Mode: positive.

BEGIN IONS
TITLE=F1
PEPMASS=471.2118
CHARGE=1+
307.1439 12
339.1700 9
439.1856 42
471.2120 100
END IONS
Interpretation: Likely formula C25H30N2O7 ([M+H]+, ion C25H31N2O7+). Likely class: Strychnos alkaloids. Observed at 123 s.
Annotated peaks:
- 307.1439 = C19H19N2O2+ loss of C6H12O5
- 339.1700 = C20H23N2O3+ loss of C5H8O4
- 439.1856 = C24H27N2O6+ loss of CH4O
- 471.2120 = C25H31N2O7+ (precursor)
Possible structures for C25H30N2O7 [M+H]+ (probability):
- CC=C1CN2CCC34C(=C(C(=O)OC)C1CC23)Nc1c(OC2OCC(O)C(O)C2O)cccc14, p=0.16
- something else, p=0.84

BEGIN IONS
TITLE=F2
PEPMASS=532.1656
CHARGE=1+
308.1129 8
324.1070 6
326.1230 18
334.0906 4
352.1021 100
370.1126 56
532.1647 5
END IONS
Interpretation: Ion formula C22H30NO14+; adduct and structure open. Observed at 111 s.
Annotated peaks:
- 308.1129 = C15H18NO6+
- 324.1070 = C15H18NO7+
- 326.1230 = C15H20NO7+
- 352.1021 = C16H18NO8+ loss of C6H12O6
- 370.1126 = C16H20NO9+ loss of C6H10O5
- 532.1647 = C22H30NO14+ (precursor)

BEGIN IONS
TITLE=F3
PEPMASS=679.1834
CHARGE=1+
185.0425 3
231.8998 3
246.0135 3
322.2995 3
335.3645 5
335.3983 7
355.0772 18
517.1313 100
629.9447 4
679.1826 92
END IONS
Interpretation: Ion formula C29H36NaO17+; adduct and structure open. Observed at 119 s.
Annotated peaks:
- 355.0772 = C17H16NaO7+
- 517.1313 = C23H26NaO12+ loss of C6H10O5
- 679.1826 = C29H36NaO17+ (precursor)

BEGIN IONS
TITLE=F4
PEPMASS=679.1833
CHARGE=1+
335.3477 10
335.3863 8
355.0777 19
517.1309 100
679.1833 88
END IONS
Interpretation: Ion formula C29H36NaO17+; adduct and structure open. Observed at 120 s.
Annotated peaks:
- 355.0777 = C17H16NaO7+
- 517.1309 = C23H26NaO12+ loss of C6H10O5
- 679.1833 = C29H36NaO17+ (precursor)
Possible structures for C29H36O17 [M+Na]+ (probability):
- COc1cc(C2Oc3cc(O)cc(OC4OC(CO)C(O)C(O)C4O)c3C=C2OC2OC(CO)C(O)C(O)C2O)cc(OC)c1O, p=0.07
- COc1cc(C2=C(OC3OC(CO)C(O)C(O)C3O)C=C3C(OC4OC(CO)C(O)C(O)C4O)=CC(O)=CC3O2)cc(OC)c1O, p=0.04
- something else, p=0.89

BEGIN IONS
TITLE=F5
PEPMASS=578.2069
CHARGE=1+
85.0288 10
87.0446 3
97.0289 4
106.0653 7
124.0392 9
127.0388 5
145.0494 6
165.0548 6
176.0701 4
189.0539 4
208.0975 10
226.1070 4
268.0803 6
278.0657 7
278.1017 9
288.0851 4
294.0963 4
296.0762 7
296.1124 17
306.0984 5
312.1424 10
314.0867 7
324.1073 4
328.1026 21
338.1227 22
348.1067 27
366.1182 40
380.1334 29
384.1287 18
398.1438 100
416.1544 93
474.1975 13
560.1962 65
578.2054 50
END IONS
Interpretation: Ion formula probably C24H36NO15+. Observed at 117 s.
Annotated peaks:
- 85.0288 = C4H5O2+
- 106.0653 = C7H8N+
- 124.0392 = C6H6NO2+
- 127.0388 = C6H7O3+
- 145.0494 = C6H9O4+
- 165.0548 = C9H9O3+
- 208.0975 = C11H14NO3+
- 226.1070 = C11H16NO4+
- 268.0803 = C12H14NO6+
- 278.0657 = C13H12NO6+
- 278.1017 = C14H16NO5+
- 294.0963 = C14H16NO6+
- 296.0762 = C13H14NO7+
- 296.1124 = C14H18NO6+
- 306.0984 = C15H16NO6+
- 312.1424 = C15H22NO6+
- 314.0867 = C13H16NO8+
- 328.1026 = C14H18NO8+
- 338.1227 = C16H20NO7+
- 348.1067 = C14H20O10+•
- 366.1182 = C17H20NO8+
- 380.1334 = C18H22NO8+ loss of C6H14O7
- 384.1287 = C17H22NO9+ loss of C7H14O6
- 398.1438 = C18H24NO9+ loss of C6H12O6
- 416.1544 = C18H26NO10+ loss of C6H10O5
- 474.1975 = C21H32NO11+ loss of C3H4O4
- 560.1962 = C24H34NO14+ loss of H2O
- 578.2054 = C24H36NO15+ (precursor)

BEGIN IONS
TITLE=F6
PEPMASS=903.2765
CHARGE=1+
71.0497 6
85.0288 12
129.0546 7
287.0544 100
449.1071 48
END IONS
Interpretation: C39H50O24, [M+H]+, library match (level 2). SMILES CC1OC(OCC2OC(Oc3c(-c4ccc(O)cc4)oc4cc(OC5OC(CO)C(O)C(O)C5OC5OC(C)C(O)C(O)C5O)cc(O)c4c3=O)C(O)C(O)C2O)C(O)C(O)C1O Stereochemistry is not determined. (Flavonoids). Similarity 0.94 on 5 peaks. Observed at 117 s.
Annotated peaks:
- 85.0288 = C4H5O2+
- 129.0546 = C6H9O3+
- 287.0544 = C15H11O6+
- 449.1071 = C21H21O11+

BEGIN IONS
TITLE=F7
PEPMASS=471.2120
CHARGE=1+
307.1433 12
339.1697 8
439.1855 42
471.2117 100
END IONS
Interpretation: Likely formula C25H30N2O7 ([M+H]+, ion C25H31N2O7+). Likely class: Strychnos alkaloids. Observed at 122 s.
Annotated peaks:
- 307.1433 = C19H19N2O2+ loss of C6H12O5
- 339.1697 = C20H23N2O3+ loss of C5H8O4
- 439.1855 = C24H27N2O6+ loss of CH4O
- 471.2117 = C25H31N2O7+ (precursor)
Possible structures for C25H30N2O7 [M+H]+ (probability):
- CC=C1CN2CCC34C(=C(C(=O)OC)C1CC23)Nc1c(OC2OCC(O)C(O)C2O)cccc14, p=0.16
- something else, p=0.84

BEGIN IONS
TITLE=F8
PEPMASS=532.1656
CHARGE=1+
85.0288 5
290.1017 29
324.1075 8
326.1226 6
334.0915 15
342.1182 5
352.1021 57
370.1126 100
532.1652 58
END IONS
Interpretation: Ion formula C22H30NO14+; adduct and structure open. Observed at 113 s.
Annotated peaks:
- 85.0288 = C4H5O2+
- 290.1017 = C15H16NO5+
- 324.1075 = C15H18NO7+
- 326.1226 = C15H20NO7+
- 334.0915 = C16H16NO7+ loss of C6H14O7
- 342.1182 = C15H20NO8+ loss of C7H10O6
- 352.1021 = C16H18NO8+ loss of C6H12O6
- 370.1126 = C16H20NO9+ loss of C6H10O5
- 532.1652 = C22H30NO14+ (precursor)

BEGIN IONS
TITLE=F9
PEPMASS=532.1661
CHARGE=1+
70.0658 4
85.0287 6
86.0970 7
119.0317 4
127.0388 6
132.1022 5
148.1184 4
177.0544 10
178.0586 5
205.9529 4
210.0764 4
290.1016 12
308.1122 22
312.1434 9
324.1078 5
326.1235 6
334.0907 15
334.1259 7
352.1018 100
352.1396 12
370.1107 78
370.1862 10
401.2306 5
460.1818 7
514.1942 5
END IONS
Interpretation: Ion formula C22H30NO14+; adduct and structure open. Observed at 116 s.
Annotated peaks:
- 70.0658 = C4H8N+
- 85.0287 = C4H5O2+
- 86.0970 = C5H12N+
- 127.0388 = C6H7O3+
- 132.1022 = C6H14NO2+
- 177.0544 = C10H9O3+
- 210.0764 = C10H12NO4+
- 290.1016 = C15H16NO5+
- 308.1122 = C15H18NO6+
- 312.1434 = C15H22NO6+
- 324.1078 = C15H18NO7+
- 326.1235 = C15H20NO7+
- 334.0907 = C16H16NO7+ loss of C6H14O7
- 352.1018 = C16H18NO8+ loss of C6H12O6
- 352.1396 = C17H22NO7+ loss of C5H8O7
- 370.1862 = C18H28NO7+ loss of C4H2O7
- 460.1818 = C20H30NO11+ loss of C2O3

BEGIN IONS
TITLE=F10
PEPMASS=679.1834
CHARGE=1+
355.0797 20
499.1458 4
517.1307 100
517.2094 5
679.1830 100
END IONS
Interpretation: Ion formula C29H36NaO17+; adduct and structure open. Observed at 121 s.
Annotated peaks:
- 355.0797 = C17H16NaO7+
- 499.1458 = C22H27O13+ loss of C7H9NaO4
- 517.1307 = C23H26NaO12+ loss of C6H10O5
- 679.1830 = C29H36NaO17+ (precursor)
Possible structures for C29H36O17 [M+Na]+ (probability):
- COc1cc(C2Oc3cc(O)cc(OC4OC(CO)C(O)C(O)C4O)c3C=C2OC2OC(CO)C(O)C(O)C2O)cc(OC)c1O, p=0.08
- COc1cc(C2=C(OC3OC(CO)C(O)C(O)C3O)C=C3C(OC4OC(CO)C(O)C(O)C4O)=CC(O)=CC3O2)cc(OC)c1O, p=0.03
- something else, p=0.89

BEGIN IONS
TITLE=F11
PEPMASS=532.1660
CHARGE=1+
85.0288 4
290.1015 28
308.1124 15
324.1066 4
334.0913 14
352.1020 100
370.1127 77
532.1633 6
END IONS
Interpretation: Ion formula C22H30NO14+; adduct and structure open. Observed at 115 s.
Annotated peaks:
- 290.1015 = C15H16NO5+
- 308.1124 = C15H18NO6+
- 324.1066 = C15H18NO7+
- 334.0913 = C16H16NO7+ loss of C6H14O7
- 352.1020 = C16H18NO8+ loss of C6H12O6
- 370.1127 = C16H20NO9+ loss of C6H10O5
- 532.1633 = C22H30NO14+ (precursor)

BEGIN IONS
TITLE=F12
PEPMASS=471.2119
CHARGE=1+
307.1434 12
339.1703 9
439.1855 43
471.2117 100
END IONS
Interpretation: Likely formula C25H30N2O7 ([M+H]+, ion C25H31N2O7+). Likely class: Strychnos alkaloids. Observed at 119 s.
Annotated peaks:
- 307.1434 = C19H19N2O2+ loss of C6H12O5
- 339.1703 = C20H23N2O3+ loss of C5H8O4
- 439.1855 = C24H27N2O6+ loss of CH4O
- 471.2117 = C25H31N2O7+ (precursor)
Possible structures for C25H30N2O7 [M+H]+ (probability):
- CC=C1CN2CCC34C(=C(C(=O)OC)C1CC23)Nc1c(OC2OCC(O)C(O)C2O)cccc14, p=0.16
- something else, p=0.84

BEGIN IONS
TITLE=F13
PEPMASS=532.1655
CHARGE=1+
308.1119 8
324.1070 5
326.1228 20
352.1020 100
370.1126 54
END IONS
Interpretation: Ion formula C22H30NO14+; adduct and structure open. Observed at 110 s.
Annotated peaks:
- 308.1119 = C15H18NO6+
- 324.1070 = C15H18NO7+
- 326.1228 = C15H20NO7+
- 352.1020 = C16H18NO8+ loss of C6H12O6
- 370.1126 = C16H20NO9+ loss of C6H10O5

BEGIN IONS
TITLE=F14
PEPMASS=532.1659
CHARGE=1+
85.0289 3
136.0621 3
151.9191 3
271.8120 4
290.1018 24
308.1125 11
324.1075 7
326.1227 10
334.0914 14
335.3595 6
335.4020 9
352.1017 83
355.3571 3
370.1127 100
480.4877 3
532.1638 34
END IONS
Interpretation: Ion formula C22H30NO14+; adduct and structure open. Observed at 114 s.
Annotated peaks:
- 290.1018 = C15H16NO5+
- 308.1125 = C15H18NO6+
- 324.1075 = C15H18NO7+
- 326.1227 = C15H20NO7+
- 334.0914 = C16H16NO7+ loss of C6H14O7
- 352.1017 = C16H18NO8+ loss of C6H12O6
- 370.1127 = C16H20NO9+ loss of C6H10O5
- 532.1638 = C22H30NO14+ (precursor)

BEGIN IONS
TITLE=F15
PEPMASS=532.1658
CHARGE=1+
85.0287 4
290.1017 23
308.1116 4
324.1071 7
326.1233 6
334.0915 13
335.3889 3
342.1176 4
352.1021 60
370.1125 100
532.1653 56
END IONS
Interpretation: Ion formula C22H30NO14+; adduct and structure open. Observed at 114 s.
Annotated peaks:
- 290.1017 = C15H16NO5+
- 324.1071 = C15H18NO7+
- 326.1233 = C15H20NO7+
- 334.0915 = C16H16NO7+ loss of C6H14O7
- 342.1176 = C15H20NO8+ loss of C7H10O6
- 352.1021 = C16H18NO8+ loss of C6H12O6
- 370.1125 = C16H20NO9+ loss of C6H10O5
- 532.1653 = C22H30NO14+ (precursor)

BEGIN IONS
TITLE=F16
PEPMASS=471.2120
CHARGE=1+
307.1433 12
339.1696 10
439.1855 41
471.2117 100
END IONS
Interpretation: Likely formula C25H30N2O7 ([M+H]+, ion C25H31N2O7+). Likely class: Strychnos alkaloids. Observed at 121 s.
Annotated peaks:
- 307.1433 = C19H19N2O2+ loss of C6H12O5
- 339.1696 = C20H23N2O3+ loss of C5H8O4
- 439.1855 = C24H27N2O6+ loss of CH4O
- 471.2117 = C25H31N2O7+ (precursor)
Possible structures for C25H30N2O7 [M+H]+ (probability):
- CC=C1CN2CCC34C(=C(C(=O)OC)C1CC23)Nc1c(OC2OCC(O)C(O)C2O)cccc14, p=0.16
- something else, p=0.84

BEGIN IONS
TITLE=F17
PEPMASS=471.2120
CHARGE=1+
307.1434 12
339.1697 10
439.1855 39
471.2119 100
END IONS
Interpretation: Likely formula C25H30N2O7 ([M+H]+, ion C25H31N2O7+). Likely class: Strychnos alkaloids. Observed at 120 s.
Annotated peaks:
- 307.1434 = C19H19N2O2+ loss of C6H12O5
- 339.1697 = C20H23N2O3+ loss of C5H8O4
- 439.1855 = C24H27N2O6+ loss of CH4O
- 471.2119 = C25H31N2O7+ (precursor)
Possible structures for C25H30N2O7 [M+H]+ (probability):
- CC=C1CN2CCC34C(=C(C(=O)OC)C1CC23)Nc1c(OC2OCC(O)C(O)C2O)cccc14, p=0.16
- something else, p=0.84

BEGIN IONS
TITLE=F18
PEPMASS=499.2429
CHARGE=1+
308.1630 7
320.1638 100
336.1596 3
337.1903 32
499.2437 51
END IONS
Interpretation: Likely formula C27H34N2O7 ([M+H]+, ion C27H35N2O7+). Observed at 117 s.
Annotated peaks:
- 308.1630 = C20H22NO2+ loss of C7H13NO5
- 320.1638 = C21H22NO2+ loss of C6H13NO5
- 337.1903 = C21H25N2O2+ loss of C6H10O5
- 499.2437 = C27H35N2O7+ (precursor)

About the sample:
Source: Catharanthus roseus
MS platform: Orbitrap Fusion
Sample: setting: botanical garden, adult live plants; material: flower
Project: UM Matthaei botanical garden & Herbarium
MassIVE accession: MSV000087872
